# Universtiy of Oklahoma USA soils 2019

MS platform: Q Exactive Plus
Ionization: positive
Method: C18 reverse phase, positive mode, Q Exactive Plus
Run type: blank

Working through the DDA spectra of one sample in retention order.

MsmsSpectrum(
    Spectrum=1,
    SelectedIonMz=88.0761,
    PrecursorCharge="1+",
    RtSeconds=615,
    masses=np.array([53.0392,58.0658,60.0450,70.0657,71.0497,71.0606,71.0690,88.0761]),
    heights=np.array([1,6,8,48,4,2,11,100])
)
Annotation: C4H10NO+; most likely C4H9NO as [M+H]+. No structure assigned.
Peak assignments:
- 58.0658: C3H8N+ loss of CH2O
- 60.0450: C2H6NO+ loss of C2H4
- 70.0657: C4H8N+ loss of H2O
- 71.0497: C4H7O+ loss of NH3
- 88.0761: precursor
Ranked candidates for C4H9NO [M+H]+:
- 2-(1-Aziridinyl)ethanol, OCCN1CC1, p=0.09
- pyrrolidin-3-ol, OC1CCNC1, p=0.04
- something else, p=0.87

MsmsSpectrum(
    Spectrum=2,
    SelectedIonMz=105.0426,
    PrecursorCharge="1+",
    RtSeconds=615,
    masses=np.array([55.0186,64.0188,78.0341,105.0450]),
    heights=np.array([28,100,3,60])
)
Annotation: The ion is C6H5N2+.
Peak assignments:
- 64.0188: C4H2N+ loss of C2H3N
- 105.0450: precursor

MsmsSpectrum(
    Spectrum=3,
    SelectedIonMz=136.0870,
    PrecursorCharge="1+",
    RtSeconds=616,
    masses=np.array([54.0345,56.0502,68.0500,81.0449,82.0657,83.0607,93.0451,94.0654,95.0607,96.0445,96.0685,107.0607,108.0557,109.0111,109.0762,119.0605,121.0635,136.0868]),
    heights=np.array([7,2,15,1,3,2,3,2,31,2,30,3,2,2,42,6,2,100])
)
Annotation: The ion is C7H10N3+.
Peak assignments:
- 54.0345: C3H4N+ loss of C4H6N2
- 68.0500: C4H6N+ loss of C3H4N2
- 82.0657: C5H8N+ loss of C2H2N2
- 83.0607: C4H7N2+ loss of C3H3N
- 93.0451: C5H5N2+ loss of C2H5N
- 94.0654: C6H8N+ loss of CH2N2
- 95.0607: C5H7N2+ loss of C2H3N
- 107.0607: C6H7N2+ loss of CH3N
- 108.0557: C5H6N3+ loss of C2H4
- 109.0762: C6H9N2+ loss of HCN
- 119.0605: C7H7N2+ loss of NH3
- 136.0868: precursor

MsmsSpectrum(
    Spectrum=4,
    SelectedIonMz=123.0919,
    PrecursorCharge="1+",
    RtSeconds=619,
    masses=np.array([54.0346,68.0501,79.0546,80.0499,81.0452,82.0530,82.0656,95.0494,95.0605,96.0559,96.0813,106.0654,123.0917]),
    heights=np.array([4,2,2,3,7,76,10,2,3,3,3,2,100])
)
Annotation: The ion is C7H11N2+.
Peak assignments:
- 54.0346: C3H4N+ loss of C4H7N
- 80.0499: C5H6N+ loss of C2H5N
- 81.0452: C4H5N2+ loss of C3H6
- 82.0656: C5H8N+ loss of C2H3N
- 95.0605: C5H7N2+ loss of C2H4
- 96.0813: C6H10N+ loss of HCN
- 123.0917: precursor

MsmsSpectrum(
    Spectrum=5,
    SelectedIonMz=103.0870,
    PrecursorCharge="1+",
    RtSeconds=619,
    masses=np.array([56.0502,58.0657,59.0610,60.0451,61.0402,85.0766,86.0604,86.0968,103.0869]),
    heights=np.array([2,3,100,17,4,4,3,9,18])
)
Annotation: C4H11N2O+; most likely C4H10N2O as [M+H]+. No structure assigned.
Peak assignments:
- 59.0610: C2H7N2+ loss of C2H4O
- 60.0451: C2H6NO+ loss of C2H5N
- 103.0869: precursor

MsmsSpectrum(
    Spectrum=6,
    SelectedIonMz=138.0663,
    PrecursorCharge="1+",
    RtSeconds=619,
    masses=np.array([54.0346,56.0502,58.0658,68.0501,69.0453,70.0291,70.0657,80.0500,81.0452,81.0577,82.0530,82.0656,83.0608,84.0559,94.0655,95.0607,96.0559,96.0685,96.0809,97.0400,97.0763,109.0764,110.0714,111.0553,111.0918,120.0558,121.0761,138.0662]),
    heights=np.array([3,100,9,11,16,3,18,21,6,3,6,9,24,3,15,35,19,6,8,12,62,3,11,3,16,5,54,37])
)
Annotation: The ion is C6H8N3O+.
Peak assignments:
- 56.0502: C3H6N+ loss of C3H2N2O
- 68.0501: C4H6N+ loss of C2H2N2O
- 69.0453: C3H5N2+ loss of C3H3NO
- 70.0657: C4H8N+ loss of C2N2O
- 80.0500: C5H6N+ loss of CH2N2O
- 81.0452: C4H5N2+ loss of C2H3NO
- 82.0656: C5H8N+ loss of CN2O
- 83.0608: C4H7N2+ loss of C2HNO
- 95.0607: C5H7N2+ loss of HNCO
- 96.0559: C4H6N3+ loss of C2H2O
- 97.0400: C4H5N2O+ loss of C2H3N
- 110.0714: C5H8N3+ loss of CO
- 120.0558: C6H6N3+ loss of H2O
- 138.0662: precursor

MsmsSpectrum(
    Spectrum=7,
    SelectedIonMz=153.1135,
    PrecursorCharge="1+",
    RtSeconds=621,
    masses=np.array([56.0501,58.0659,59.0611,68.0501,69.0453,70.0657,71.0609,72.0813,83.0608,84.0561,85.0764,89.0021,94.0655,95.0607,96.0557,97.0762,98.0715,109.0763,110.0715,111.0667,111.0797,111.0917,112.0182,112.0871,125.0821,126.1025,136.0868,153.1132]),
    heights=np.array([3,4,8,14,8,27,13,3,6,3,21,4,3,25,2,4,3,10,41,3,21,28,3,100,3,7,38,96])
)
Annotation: The ion is C7H13N4+.
Peak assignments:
- 58.0659: C3H8N+ loss of C4H5N3
- 59.0611: C2H7N2+ loss of C5H6N2
- 68.0501: C4H6N+ loss of C3H7N3
- 69.0453: C3H5N2+ loss of C4H8N2
- 70.0657: C4H8N+ loss of C3H5N3
- 71.0609: C3H7N2+ loss of C4H6N2
- 83.0608: C4H7N2+ loss of C3H6N2
- 85.0764: C4H9N2+ loss of C3H4N2
- 95.0607: C5H7N2+ loss of C2H6N2
- 97.0762: C5H9N2+ loss of C2H4N2
- 109.0763: C6H9N2+ loss of CH4N2
- 110.0715: C5H8N3+ loss of C2H5N
- 111.0917: C6H11N2+ loss of CH2N2
- 112.0871: C5H10N3+ loss of C2H3N
- 126.1025: C6H12N3+ loss of HCN
- 136.0868: C7H10N3+ loss of NH3
- 153.1132: precursor

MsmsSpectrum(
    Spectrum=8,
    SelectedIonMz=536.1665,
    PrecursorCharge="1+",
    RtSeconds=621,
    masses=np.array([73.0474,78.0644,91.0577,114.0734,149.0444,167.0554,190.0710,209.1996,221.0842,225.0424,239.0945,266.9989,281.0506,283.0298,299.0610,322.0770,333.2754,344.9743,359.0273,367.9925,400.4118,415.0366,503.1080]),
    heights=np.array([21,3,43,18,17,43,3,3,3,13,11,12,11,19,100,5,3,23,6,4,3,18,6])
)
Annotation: No annotation.

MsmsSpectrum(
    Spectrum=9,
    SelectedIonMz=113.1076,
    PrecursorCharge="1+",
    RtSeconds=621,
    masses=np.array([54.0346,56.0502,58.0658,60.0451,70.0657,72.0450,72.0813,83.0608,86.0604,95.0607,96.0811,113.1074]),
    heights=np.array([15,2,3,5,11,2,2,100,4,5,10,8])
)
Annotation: The ion is C6H13N2+.
Peak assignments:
- 54.0346: C3H4N+ loss of C3H9N
- 70.0657: C4H8N+ loss of C2H5N
- 83.0608: C4H7N2+ loss of C2H6
- 96.0811: C6H10N+ loss of NH3
- 113.1074: precursor

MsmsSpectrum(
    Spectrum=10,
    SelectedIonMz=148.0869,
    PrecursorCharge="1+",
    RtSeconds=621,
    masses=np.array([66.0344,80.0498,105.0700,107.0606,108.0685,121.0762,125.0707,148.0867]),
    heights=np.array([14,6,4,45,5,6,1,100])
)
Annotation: The ion is C8H10N3+.
Peak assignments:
- 66.0344: C4H4N+ loss of C4H6N2
- 80.0498: C5H6N+ loss of C3H4N2
- 107.0606: C6H7N2+ loss of C2H3N
- 108.0685: C6H8N2+•
- 121.0762: C7H9N2+ loss of HCN
- 148.0867: precursor

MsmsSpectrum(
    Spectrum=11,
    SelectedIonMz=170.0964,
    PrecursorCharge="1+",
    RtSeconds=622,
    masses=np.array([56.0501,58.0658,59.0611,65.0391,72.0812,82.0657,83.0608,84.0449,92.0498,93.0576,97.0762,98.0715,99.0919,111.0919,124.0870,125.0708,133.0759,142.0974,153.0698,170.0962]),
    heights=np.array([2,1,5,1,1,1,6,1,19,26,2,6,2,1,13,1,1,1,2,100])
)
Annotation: The ion is C12H12N+. Likely class: Benzene and substituted derivatives.
Peak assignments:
- 56.0501: C3H6N+
- 65.0391: C5H5+
- 92.0498: C6H6N+ loss of C6H6
- 93.0576: C6H7N+•
- 153.0698: C12H9+ loss of NH3
- 170.0962: precursor

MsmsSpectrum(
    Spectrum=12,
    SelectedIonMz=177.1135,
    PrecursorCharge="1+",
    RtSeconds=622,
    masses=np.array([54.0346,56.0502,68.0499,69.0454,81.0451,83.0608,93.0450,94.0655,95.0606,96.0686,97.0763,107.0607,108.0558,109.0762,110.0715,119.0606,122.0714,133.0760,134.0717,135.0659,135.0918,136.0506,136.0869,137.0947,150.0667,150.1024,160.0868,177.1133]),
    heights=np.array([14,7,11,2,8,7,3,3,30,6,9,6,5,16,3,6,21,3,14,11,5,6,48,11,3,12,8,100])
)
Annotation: The ion is C9H13N4+.
Peak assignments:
- 54.0346: C3H4N+
- 56.0502: C3H6N+
- 68.0499: C4H6N+
- 69.0454: C3H5N2+
- 81.0451: C4H5N2+ loss of C5H8N2
- 83.0608: C4H7N2+ loss of C5H6N2
- 93.0450: C5H5N2+ loss of C4H8N2
- 94.0655: C6H8N+ loss of C3H5N3
- 95.0606: C5H7N2+ loss of C4H6N2
- 97.0763: C5H9N2+ loss of C4H4N2
- 107.0607: C6H7N2+ loss of C3H6N2
- 108.0558: C5H6N3+ loss of C4H7N
- 109.0762: C6H9N2+ loss of C3H4N2
- 110.0715: C5H8N3+ loss of C4H5N
- 119.0606: C7H7N2+ loss of C2H6N2
- 122.0714: C6H8N3+ loss of C3H5N
- 133.0760: C8H9N2+ loss of CH4N2
- 134.0717: C7H8N3+ loss of C2H5N
- 135.0659: C6H7N4+ loss of C3H6
- 135.0918: C8H11N2+ loss of CH2N2
- 136.0869: C7H10N3+ loss of C2H3N
- 137.0947: C7H11N3+•
- 150.1024: C8H12N3+ loss of HCN
- 160.0868: C9H10N3+ loss of NH3
- 177.1133: precursor

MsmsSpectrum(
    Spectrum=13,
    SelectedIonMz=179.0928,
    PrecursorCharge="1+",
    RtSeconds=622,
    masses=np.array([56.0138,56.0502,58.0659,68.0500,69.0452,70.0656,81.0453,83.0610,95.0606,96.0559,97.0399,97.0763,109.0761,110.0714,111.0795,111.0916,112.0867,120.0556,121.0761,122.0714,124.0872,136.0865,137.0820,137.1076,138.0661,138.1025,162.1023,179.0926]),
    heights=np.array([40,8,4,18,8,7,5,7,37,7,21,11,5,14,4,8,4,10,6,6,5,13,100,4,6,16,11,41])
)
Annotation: The ion is C8H11N4O+.
Peak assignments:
- 56.0138: C2H2NO+
- 56.0502: C3H6N+
- 58.0659: C3H8N+
- 68.0500: C4H6N+
- 69.0452: C3H5N2+
- 70.0656: C4H8N+
- 81.0453: C4H5N2+ loss of C4H6N2O
- 83.0610: C4H7N2+ loss of C4H4N2O
- 95.0606: C5H7N2+ loss of C3H4N2O
- 96.0559: C4H6N3+ loss of C4H5NO
- 97.0399: C4H5N2O+ loss of C4H6N2
- 97.0763: C5H9N2+ loss of C3H2N2O
- 109.0761: C6H9N2+ loss of C2H2N2O
- 110.0714: C5H8N3+ loss of C3H3NO
- 111.0916: C6H11N2+ loss of C2N2O
- 112.0867: C5H10N3+ loss of C3HNO
- 120.0556: C6H6N3+ loss of C2H5NO
- 121.0761: C7H9N2+ loss of CH2N2O
- 122.0714: C6H8N3+ loss of C2H3NO
- 124.0872: C6H10N3+ loss of C2HNO
- 136.0865: C7H10N3+ loss of HNCO
- 137.0820: C6H9N4+ loss of C2H2O
- 138.0661: C6H8N3O+ loss of C2H3N
- 179.0926: precursor
Ranked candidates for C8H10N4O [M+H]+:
- 5-methyl-3-[(5-methylpyrazol-1-yl)methyl]-1,2,4-oxadiazole, Cc1nc(Cn2nccc2C)no1, p=0.15
- 5-methyl-3-[(3-methylpyrazol-1-yl)methyl]-1,2,4-oxadiazole, Cc1ccn(Cc2noc(C)n2)n1, p=0.05
- something else, p=0.80

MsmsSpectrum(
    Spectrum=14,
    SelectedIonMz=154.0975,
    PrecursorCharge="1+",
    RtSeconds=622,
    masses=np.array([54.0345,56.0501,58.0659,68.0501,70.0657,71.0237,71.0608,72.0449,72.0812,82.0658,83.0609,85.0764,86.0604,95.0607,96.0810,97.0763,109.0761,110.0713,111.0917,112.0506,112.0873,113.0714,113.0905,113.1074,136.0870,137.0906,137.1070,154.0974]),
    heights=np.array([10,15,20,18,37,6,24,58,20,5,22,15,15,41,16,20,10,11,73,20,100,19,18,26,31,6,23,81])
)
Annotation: C7H12N3O+; most likely C7H11N3O as [M+H]+. No structure assigned.
Peak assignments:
- 54.0345: C3H4N+
- 56.0501: C3H6N+ loss of C4H6N2O
- 58.0659: C3H8N+ loss of C4H4N2O
- 68.0501: C4H6N+ loss of C3H6N2O
- 70.0657: C4H8N+ loss of C3H4N2O
- 71.0237: C2H3N2O+ loss of C5H9N
- 71.0608: C3H7N2+ loss of C4H5NO
- 72.0449: C3H6NO+ loss of C4H6N2
- 72.0812: C4H10N+ loss of C3H2N2O
- 82.0658: C5H8N+ loss of C2H4N2O
- 83.0609: C4H7N2+ loss of C3H5NO
- 85.0764: C4H9N2+ loss of C3H3NO
- 86.0604: C4H8NO+ loss of C3H4N2
- 95.0607: C5H7N2+ loss of C2H5NO
- 96.0810: C6H10N+ loss of CH2N2O
- 97.0763: C5H9N2+ loss of C2H3NO
- 109.0761: C6H9N2+ loss of CH3NO
- 110.0713: C5H8N3+ loss of C2H4O
- 111.0917: C6H11N2+ loss of HNCO
- 112.0506: C4H6N3O+ loss of C3H6
- 112.0873: C5H10N3+ loss of C2H2O
- 113.0714: C5H9N2O+ loss of C2H3N
- 136.0870: C7H10N3+ loss of H2O
- 154.0974: precursor
Ranked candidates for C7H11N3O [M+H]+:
- N-Acetylhistamine, CC(=O)NCCc1c[nH]cn1, p=0.37
- something else, p=0.63

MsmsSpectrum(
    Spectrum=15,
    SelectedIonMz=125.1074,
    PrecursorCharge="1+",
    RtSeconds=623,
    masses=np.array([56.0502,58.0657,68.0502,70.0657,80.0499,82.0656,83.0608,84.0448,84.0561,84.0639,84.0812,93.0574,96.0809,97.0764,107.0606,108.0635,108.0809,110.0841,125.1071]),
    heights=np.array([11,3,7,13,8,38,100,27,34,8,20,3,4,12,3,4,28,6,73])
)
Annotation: The ion is C7H13N2+.
Peak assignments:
- 56.0502: C3H6N+ loss of C4H7N
- 68.0502: C4H6N+ loss of C3H7N
- 70.0657: C4H8N+ loss of C3H5N
- 80.0499: C5H6N+ loss of C2H7N
- 82.0656: C5H8N+ loss of C2H5N
- 83.0608: C4H7N2+ loss of C3H6
- 84.0812: C5H10N+ loss of C2H3N
- 96.0809: C6H10N+ loss of CH3N
- 97.0764: C5H9N2+ loss of C2H4
- 108.0809: C7H10N+ loss of NH3
- 125.1071: precursor

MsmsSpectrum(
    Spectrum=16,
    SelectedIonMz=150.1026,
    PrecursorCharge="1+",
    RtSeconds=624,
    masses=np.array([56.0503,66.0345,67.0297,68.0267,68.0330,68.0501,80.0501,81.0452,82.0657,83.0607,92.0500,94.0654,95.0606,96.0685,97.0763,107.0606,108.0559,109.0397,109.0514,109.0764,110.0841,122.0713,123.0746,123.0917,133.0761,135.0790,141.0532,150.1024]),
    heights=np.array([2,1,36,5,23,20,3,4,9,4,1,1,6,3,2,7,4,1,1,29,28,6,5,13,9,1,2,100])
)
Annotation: The ion is C8H12N3+.
Peak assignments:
- 56.0503: C3H6N+ loss of C5H6N2
- 67.0297: C3H3N2+ loss of C5H9N
- 68.0501: C4H6N+ loss of C4H6N2
- 80.0501: C5H6N+ loss of C3H6N2
- 81.0452: C4H5N2+ loss of C4H7N
- 82.0657: C5H8N+ loss of C3H4N2
- 83.0607: C4H7N2+ loss of C4H5N
- 95.0606: C5H7N2+ loss of C3H5N
- 97.0763: C5H9N2+ loss of C3H3N
- 107.0606: C6H7N2+ loss of C2H5N
- 108.0559: C5H6N3+ loss of C3H6
- 109.0764: C6H9N2+ loss of C2H3N
- 122.0713: C6H8N3+ loss of C2H4
- 123.0917: C7H11N2+ loss of HCN
- 133.0761: C8H9N2+ loss of NH3
- 150.1024: precursor

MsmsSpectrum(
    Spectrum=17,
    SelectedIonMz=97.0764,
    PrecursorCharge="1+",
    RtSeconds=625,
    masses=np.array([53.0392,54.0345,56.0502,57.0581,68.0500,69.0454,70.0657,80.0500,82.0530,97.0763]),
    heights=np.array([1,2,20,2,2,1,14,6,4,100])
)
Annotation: The ion is C5H9N2+.
Peak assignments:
- 54.0345: C3H4N+ loss of C2H5N
- 56.0502: C3H6N+ loss of C2H3N
- 68.0500: C4H6N+ loss of CH3N
- 70.0657: C4H8N+ loss of HCN
- 80.0500: C5H6N+ loss of NH3
- 97.0763: precursor

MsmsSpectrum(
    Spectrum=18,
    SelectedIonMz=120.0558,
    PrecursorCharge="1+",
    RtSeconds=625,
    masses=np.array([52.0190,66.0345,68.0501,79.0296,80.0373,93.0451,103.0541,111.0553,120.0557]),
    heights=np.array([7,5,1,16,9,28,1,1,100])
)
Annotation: The ion is C6H6N3+.
Peak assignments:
- 52.0190: C3H2N+ loss of C3H4N2
- 66.0345: C4H4N+ loss of C2H2N2
- 79.0296: C4H3N2+ loss of C2H3N
- 80.0373: C4H4N2+•
- 93.0451: C5H5N2+ loss of HCN
- 120.0557: precursor

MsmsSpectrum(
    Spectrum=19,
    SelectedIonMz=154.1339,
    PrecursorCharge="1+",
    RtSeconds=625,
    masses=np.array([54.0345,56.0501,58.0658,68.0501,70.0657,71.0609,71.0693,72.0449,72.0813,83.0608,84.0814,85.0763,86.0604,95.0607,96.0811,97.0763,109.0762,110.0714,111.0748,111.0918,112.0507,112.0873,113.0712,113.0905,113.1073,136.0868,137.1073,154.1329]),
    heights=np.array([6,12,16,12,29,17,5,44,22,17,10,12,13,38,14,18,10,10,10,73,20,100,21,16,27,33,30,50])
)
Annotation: The ion is C8H16N3+.
Peak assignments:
- 54.0345: C3H4N+
- 56.0501: C3H6N+ loss of C5H10N2
- 58.0658: C3H8N+ loss of C5H8N2
- 68.0501: C4H6N+ loss of C4H10N2
- 70.0657: C4H8N+ loss of C4H8N2
- 71.0609: C3H7N2+ loss of C5H9N
- 72.0813: C4H10N+ loss of C4H6N2
- 83.0608: C4H7N2+ loss of C4H9N
- 84.0814: C5H10N+ loss of C3H6N2
- 85.0763: C4H9N2+ loss of C4H7N
- 95.0607: C5H7N2+ loss of C3H9N
- 96.0811: C6H10N+ loss of C2H6N2
- 97.0763: C5H9N2+ loss of C3H7N
- 109.0762: C6H9N2+ loss of C2H7N
- 110.0714: C5H8N3+ loss of C3H8
- 111.0918: C6H11N2+ loss of C2H5N
- 112.0873: C5H10N3+ loss of C3H6
- 113.1073: C6H13N2+ loss of C2H3N
- 137.1073: C8H13N2+ loss of NH3
- 154.1329: precursor

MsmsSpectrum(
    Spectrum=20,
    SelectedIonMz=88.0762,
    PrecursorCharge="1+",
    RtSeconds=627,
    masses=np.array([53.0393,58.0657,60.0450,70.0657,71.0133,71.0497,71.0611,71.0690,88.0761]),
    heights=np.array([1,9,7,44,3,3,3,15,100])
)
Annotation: C4H10NO+; most likely C4H9NO as [M+H]+. No structure assigned.
Peak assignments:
- 58.0657: C3H8N+ loss of CH2O
- 60.0450: C2H6NO+ loss of C2H4
- 70.0657: C4H8N+ loss of H2O
- 71.0497: C4H7O+ loss of NH3
- 88.0761: precursor
Ranked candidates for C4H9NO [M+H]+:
- 2-(1-Aziridinyl)ethanol, OCCN1CC1, p=0.09
- pyrrolidin-3-ol, OC1CCNC1, p=0.04
- something else, p=0.87

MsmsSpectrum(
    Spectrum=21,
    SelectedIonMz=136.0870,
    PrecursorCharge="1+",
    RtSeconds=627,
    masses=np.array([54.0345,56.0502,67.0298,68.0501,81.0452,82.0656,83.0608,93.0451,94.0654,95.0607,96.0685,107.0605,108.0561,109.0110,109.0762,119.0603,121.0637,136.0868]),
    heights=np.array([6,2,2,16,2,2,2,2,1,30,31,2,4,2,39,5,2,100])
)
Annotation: The ion is C7H10N3+.
Peak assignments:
- 54.0345: C3H4N+ loss of C4H6N2
- 56.0502: C3H6N+ loss of C4H4N2
- 68.0501: C4H6N+ loss of C3H4N2
- 81.0452: C4H5N2+ loss of C3H5N
- 82.0656: C5H8N+ loss of C2H2N2
- 83.0608: C4H7N2+ loss of C3H3N
- 93.0451: C5H5N2+ loss of C2H5N
- 95.0607: C5H7N2+ loss of C2H3N
- 107.0605: C6H7N2+ loss of CH3N
- 108.0561: C5H6N3+ loss of C2H4
- 109.0762: C6H9N2+ loss of HCN
- 119.0603: C7H7N2+ loss of NH3
- 136.0868: precursor

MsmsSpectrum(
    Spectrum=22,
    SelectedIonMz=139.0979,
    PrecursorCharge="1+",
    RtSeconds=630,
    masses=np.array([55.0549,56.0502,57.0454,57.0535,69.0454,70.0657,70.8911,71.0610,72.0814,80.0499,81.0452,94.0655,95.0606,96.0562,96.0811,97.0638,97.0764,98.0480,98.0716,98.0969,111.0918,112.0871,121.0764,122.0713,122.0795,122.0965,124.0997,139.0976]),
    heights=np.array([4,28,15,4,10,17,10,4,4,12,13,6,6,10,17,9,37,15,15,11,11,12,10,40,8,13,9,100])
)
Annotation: The ion is C6H11N4+.
Peak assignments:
- 55.0549: C4H7+ loss of C2H4N4
- 56.0502: C3H6N+ loss of C3H5N3
- 57.0454: C2H5N2+ loss of C4H6N2
- 69.0454: C3H5N2+ loss of C3H6N2
- 70.0657: C4H8N+ loss of C2H3N3
- 71.0610: C3H7N2+ loss of C3H4N2
- 72.0814: C4H10N+ loss of C2HN3
- 80.0499: C5H6N+ loss of CH5N3
- 81.0452: C4H5N2+ loss of C2H6N2
- 95.0606: C5H7N2+ loss of CH4N2
- 96.0562: C4H6N3+ loss of C2H5N
- 97.0764: C5H9N2+ loss of CH2N2
- 98.0716: C4H8N3+ loss of C2H3N
- 112.0871: C5H10N3+ loss of HCN
- 122.0713: C6H8N3+ loss of NH3
- 139.0976: precursor
